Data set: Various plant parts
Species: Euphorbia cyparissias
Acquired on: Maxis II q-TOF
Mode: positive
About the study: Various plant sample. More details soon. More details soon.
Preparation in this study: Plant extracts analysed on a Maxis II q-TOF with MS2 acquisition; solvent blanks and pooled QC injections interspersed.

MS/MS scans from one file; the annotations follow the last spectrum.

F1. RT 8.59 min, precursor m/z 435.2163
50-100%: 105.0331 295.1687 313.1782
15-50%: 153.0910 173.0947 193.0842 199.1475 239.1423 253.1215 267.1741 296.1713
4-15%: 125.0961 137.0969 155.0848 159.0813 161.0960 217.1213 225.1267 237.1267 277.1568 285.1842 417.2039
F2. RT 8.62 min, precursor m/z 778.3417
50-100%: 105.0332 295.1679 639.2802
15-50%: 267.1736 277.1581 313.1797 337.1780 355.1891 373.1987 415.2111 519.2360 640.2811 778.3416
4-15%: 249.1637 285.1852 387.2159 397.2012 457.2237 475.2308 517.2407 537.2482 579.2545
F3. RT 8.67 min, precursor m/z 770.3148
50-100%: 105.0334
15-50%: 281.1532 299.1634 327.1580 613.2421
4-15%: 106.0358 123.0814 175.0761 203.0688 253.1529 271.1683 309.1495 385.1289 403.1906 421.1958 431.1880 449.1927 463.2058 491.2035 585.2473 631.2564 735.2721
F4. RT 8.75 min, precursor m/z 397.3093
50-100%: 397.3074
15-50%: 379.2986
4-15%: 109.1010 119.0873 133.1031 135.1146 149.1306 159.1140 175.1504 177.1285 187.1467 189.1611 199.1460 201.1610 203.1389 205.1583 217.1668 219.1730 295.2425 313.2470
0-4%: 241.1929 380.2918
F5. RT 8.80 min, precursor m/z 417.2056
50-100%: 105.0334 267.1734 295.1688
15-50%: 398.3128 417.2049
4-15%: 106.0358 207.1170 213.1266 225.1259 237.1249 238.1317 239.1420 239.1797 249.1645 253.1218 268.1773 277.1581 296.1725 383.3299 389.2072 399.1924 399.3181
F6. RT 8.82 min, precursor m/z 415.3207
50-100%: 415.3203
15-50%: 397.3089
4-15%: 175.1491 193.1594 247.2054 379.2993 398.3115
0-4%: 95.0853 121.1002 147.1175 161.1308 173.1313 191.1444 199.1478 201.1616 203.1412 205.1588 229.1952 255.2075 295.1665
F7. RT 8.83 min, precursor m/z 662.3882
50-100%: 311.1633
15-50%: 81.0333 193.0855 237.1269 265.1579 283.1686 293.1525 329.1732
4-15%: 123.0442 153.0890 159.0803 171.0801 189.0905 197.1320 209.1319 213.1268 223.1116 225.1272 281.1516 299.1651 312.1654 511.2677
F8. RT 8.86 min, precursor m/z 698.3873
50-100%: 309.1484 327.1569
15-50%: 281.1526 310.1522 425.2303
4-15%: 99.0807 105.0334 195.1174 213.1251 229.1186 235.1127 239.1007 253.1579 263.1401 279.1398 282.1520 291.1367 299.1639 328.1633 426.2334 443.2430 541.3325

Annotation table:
F1 (435.2163): Composition C27H31O5+; not identified further.
F2 (778.3417): C42H52NO13+; most likely C42H48O13 as [M+NH4]+. No structure assigned. Confidence 0.99.
F3 (770.3148): C43H48NO12+; most likely C43H44O12 as [M+NH4]+. No structure assigned.
F4 (397.3093): Composition C27H41O2+; not identified further. Confidence 0.94.
F5 (417.2056): Composition C27H29O4+; not identified further. Confidence 0.95.
F6 (415.3207): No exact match. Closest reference: 9-acetyl-17-hydroxy-10,14-dimethyl-20-oxahexacyclo[11.9.0.0<2,10>.0<4,9>.0<14, 19>.0<19,21>]docosane, CC(=O)C12CCCCC1CC1C3CC4OC45CC(O)CCC5(C)C3CCC12C ([M+H]+ 387.2894), shifted by +28.0313 (+C2H4). Ion C27H43O3+, neutral C27H42O3. The scaffold is a hypothesis.
F7 (662.3882): C36H56NO10+; most likely C36H52O10 as [M+NH4]+. No structure assigned. Class: Prenol lipids.
Ranked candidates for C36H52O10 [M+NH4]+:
CCCCCCCC(O)C(O)C=CC=CC(=O)OC1C(C)C2(O)C(C=C(CO)CC3(O)C(=O)C(C)=CC32)C2C(C)(C)C12OC(C)=O 0.16
none of these 0.84
F8 (698.3873): C39H56NO10+; most likely C39H52O10 as [M+NH4]+. No structure assigned. Class: Prenol lipids.
